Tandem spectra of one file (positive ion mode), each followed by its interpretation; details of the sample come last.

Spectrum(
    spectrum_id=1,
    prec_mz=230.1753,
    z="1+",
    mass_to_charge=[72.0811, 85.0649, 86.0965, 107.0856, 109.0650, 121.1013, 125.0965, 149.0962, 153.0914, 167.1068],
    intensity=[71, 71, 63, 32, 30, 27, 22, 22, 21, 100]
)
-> Ion formula C12H24NO3+; adduct and structure open. tR 1.5 min.
Assigned peaks: 85.0649 C5H9O+ (loss of C7H15NO2) | 107.0856 C8H11+ (loss of C4H13NO3) | 109.0650 C7H9O+ (loss of C5H15NO2) | 121.1013 C9H13+ (loss of C3H11NO3) | 125.0965 C8H13O+ (loss of C4H11NO2) | 149.0962 C10H13O+ (loss of C2H11NO2) | 153.0914 C9H13O2+ (loss of C3H11NO) | 167.1068 C10H15O2+ (loss of C2H9NO)

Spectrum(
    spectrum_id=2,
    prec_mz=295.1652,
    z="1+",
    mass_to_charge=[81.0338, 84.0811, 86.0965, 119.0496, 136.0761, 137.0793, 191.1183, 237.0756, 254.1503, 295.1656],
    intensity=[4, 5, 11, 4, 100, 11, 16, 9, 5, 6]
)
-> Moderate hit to H-Tyr-Leu-OH, c1cc(CC(N)C(=O)NC(CC(C)C)C(=O)O)ccc1O; C15H22N2O4 as [M+H]+. The formula is firmer than the structure. Ambiguous: H-Tyr-Ile-OH (CCC(C)C(NC(=O)C(N)Cc1ccc(O)cc1)C(=O)O) fits too. tR 1.7 min.
Assigned peaks: 84.0811 C5H10N+ | 86.0965 C5H12N+ | 119.0496 C8H7O+ (loss of C7H16N2O3) | 136.0761 C8H10NO+ (loss of C7H13NO3) | 295.1656 C15H23N2O4+ (precursor)

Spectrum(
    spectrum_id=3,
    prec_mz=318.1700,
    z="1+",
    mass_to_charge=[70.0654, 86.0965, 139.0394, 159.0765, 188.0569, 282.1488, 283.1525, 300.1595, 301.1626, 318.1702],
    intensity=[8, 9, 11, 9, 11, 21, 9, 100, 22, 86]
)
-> Ion formula C18H24NO4+; adduct and structure open. tR 1.6 min.
Assigned peaks: 70.0654 C4H8N+ | 86.0965 C5H12N+ | 139.0394 C7H7O3+ (loss of C11H17NO) | 282.1488 C18H20NO2+ (loss of 2 H2O) | 300.1595 C18H22NO3+ (loss of H2O) | 318.1702 C18H24NO4+ (precursor)

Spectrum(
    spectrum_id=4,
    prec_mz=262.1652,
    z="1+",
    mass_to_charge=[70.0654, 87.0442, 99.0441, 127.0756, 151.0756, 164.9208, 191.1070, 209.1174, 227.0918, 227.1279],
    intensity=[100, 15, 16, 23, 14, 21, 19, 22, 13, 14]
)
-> Ion formula C12H24NO5+; adduct and structure open. tR 1.6 min.
Assigned peaks: 87.0442 C4H7O2+ (loss of C8H17NO3) | 99.0441 C5H7O2+ (loss of C7H17NO3) | 127.0756 C7H11O2+ (loss of C5H13NO3) | 151.0756 C9H11O2+ (loss of C3H13NO3) | 191.1070 C12H15O2+ (loss of H9NO3) | 209.1174 C12H17O3+ (loss of 2 H2O + NH3) | 227.1279 C12H19O4+ (loss of H2O + NH3)

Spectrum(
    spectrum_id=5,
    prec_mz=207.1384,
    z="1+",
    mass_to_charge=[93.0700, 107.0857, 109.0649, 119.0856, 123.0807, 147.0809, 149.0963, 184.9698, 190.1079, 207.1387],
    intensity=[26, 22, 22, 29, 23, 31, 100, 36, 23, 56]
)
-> Ion formula C13H19O2+; adduct and structure open. tR 1.5 min.
Assigned peaks: 93.0700 C7H9+ (loss of C6H10O2) | 107.0857 C8H11+ (loss of C5H8O2) | 109.0649 C7H9O+ (loss of C6H10O) | 119.0856 C9H11+ (loss of C4H8O2) | 123.0807 C8H11O+ (loss of C5H8O) | 147.0809 C10H11O+ (loss of C3H8O) | 149.0963 C10H13O+ (loss of C3H6O) | 207.1387 C13H19O2+ (precursor)

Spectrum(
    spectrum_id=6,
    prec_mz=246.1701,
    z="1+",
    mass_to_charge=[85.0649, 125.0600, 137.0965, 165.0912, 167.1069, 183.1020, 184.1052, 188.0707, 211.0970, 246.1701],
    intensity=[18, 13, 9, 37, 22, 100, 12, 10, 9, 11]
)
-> Ion formula C12H24NO4+; adduct and structure open. tR 1.6 min.
Assigned peaks: 85.0649 C5H9O+ (loss of C7H15NO3) | 125.0600 C7H9O2+ (loss of C5H15NO2) | 137.0965 C9H13O+ (loss of C3H11NO3) | 165.0912 C10H13O2+ (loss of C2H11NO2) | 167.1069 C10H15O2+ (loss of C2H9NO2) | 183.1020 C10H15O3+ (loss of C2H9NO) | 246.1701 C12H24NO4+ (precursor)

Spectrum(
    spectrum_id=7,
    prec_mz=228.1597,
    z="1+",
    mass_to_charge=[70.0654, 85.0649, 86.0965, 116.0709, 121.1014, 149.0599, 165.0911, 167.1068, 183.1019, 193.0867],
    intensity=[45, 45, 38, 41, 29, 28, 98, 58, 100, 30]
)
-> Ion formula C12H22NO3+; adduct and structure open. tR 1.6 min.
Assigned peaks: 85.0649 C5H9O+ (loss of C7H13NO2) | 121.1014 C9H13+ (loss of C3H9NO3) | 165.0911 C10H13O2+ (loss of C2H9NO) | 167.1068 C10H15O2+ (loss of C2H7NO) | 183.1019 C10H15O3+ (loss of C2H7N)

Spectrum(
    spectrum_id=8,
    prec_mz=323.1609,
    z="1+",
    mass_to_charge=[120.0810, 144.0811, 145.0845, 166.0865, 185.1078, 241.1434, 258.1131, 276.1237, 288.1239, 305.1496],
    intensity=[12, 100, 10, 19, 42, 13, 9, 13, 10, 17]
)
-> Likely formula C16H22N2O5 ([M+H]+, ion C16H23N2O5+). tR 1.7 min.
Assigned peaks: 120.0810 C8H10N+ | 144.0811 C10H10N+ (loss of C6H13NO5) | 166.0865 C9H12NO2+ (loss of C7H11NO3) | 185.1078 C12H13N2+ (loss of C4H10O5) | 241.1434 C13H21O4+ (loss of C3H2N2O) | 258.1131 C15H16NO3+ (loss of CH7NO2) | 276.1237 C15H18NO4+ (loss of CH5NO) | 288.1239 C16H18NO4+ (loss of H2O + NH3) | 305.1496 C16H21N2O4+ (loss of H2O)

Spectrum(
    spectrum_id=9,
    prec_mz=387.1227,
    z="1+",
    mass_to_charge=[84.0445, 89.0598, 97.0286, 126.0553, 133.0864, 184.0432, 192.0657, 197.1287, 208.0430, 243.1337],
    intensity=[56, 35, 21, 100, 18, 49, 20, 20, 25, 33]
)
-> Likely formula C16H22N2O7S ([M+H]+, ion C16H23N2O7S+). tR 1.7 min.
Assigned peaks: 84.0445 C4H6NO+ | 89.0598 C4H9O2+ | 97.0286 C5H5O2+ | 126.0553 C6H8NO2+ | 133.0864 C6H13O3+ | 184.0432 C8H10NO2S+ | 192.0657 C10H10NO3+ (loss of C6H13NO4S) | 197.1287 C10H17N2O2+ (loss of C6H6O5S) | 208.0430 C10H10NO2S+ (loss of C6H13NO5) | 243.1337 C11H19N2O4+ (loss of C5H4O3S)

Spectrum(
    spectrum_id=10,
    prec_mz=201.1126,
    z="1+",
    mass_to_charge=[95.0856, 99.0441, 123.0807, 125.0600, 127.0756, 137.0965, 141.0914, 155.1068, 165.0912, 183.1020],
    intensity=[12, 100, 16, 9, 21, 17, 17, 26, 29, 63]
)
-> Ion formula C10H17O4+; adduct and structure open. tR 1.6 min.
Assigned peaks: 95.0856 C7H11+ (loss of C3H6O4) | 99.0441 C5H7O2+ (loss of C5H10O2) | 123.0807 C8H11O+ (loss of C2H6O3) | 125.0600 C7H9O2+ (loss of C3H8O2) | 127.0756 C7H11O2+ (loss of C3H6O2) | 137.0965 C9H13O+ (loss of CH2O2 + H2O) | 141.0914 C8H13O2+ (loss of C2H4O2) | 155.1068 C9H15O2+ (loss of CH2O2) | 165.0912 C10H13O2+ (loss of 2 H2O) | 183.1020 C10H15O3+ (loss of H2O)

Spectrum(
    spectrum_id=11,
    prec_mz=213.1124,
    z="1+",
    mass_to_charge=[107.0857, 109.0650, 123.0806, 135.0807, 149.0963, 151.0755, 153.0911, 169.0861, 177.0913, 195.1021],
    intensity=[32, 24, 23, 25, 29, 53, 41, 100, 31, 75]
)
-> Formula only (level 4): ion C11H17O4+; adduct uncertain. tR 1.5 min.
Assigned peaks: 107.0857 C8H11+ (loss of C3H6O4) | 109.0650 C7H9O+ (loss of C4H8O3) | 123.0806 C8H11O+ (loss of C3H6O3) | 135.0807 C9H11O+ (loss of C2H6O3) | 149.0963 C10H13O+ (loss of CH2O2 + H2O) | 151.0755 C9H11O2+ (loss of C2H6O2) | 153.0911 C9H13O2+ (loss of C2H4O2) | 169.0861 C9H13O3+ (loss of C2H4O) | 177.0913 C11H13O2+ (loss of 2 H2O) | 195.1021 C11H15O3+ (loss of H2O)

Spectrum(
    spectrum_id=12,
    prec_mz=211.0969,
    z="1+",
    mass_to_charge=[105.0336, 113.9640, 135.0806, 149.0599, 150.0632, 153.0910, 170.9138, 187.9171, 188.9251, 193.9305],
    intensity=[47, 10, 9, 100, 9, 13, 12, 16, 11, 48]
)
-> Ion formula C11H15O4+; adduct and structure open. tR 1.6 min.
Assigned peaks: 105.0336 C7H5O+ (loss of C4H10O3) | 135.0806 C9H11O+ (loss of C2H4O3) | 149.0599 C9H9O2+ (loss of C2H6O2) | 153.0910 C9H13O2+ (loss of C2H2O2)
Possible structures for C11H14O4 [M+H]+ (probability): 2-(2-Hydroxyethoxy)ethyl benzoate, O=C(OCCOCCO)c1ccccc1: 0.21 | something else: 0.79

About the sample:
Source: Homo sapiens
Acquired on: Q Exactive
Study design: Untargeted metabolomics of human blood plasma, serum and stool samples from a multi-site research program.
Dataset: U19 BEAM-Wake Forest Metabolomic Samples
